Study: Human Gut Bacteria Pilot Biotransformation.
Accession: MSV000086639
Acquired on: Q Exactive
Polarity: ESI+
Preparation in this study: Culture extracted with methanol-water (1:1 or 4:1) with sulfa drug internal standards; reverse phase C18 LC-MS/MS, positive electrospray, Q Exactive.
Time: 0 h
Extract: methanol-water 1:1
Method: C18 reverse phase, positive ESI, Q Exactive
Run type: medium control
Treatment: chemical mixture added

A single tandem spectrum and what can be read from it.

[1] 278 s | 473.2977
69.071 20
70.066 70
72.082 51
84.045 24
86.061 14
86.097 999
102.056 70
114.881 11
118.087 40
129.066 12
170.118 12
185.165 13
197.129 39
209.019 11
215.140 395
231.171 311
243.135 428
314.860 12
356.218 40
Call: Likely formula C22H40N4O7 ([M+H]+, ion C22H41N4O7+).
Fragment ions: 70.066: C4H8N+; 72.082: C4H10N+; 86.097: C5H12N+; 102.056: C4H8NO2+; 118.087: C5H12NO2+; 215.140: C10H19N2O3+; 231.171: C11H23N2O3+; 243.135: C11H19N2O4+
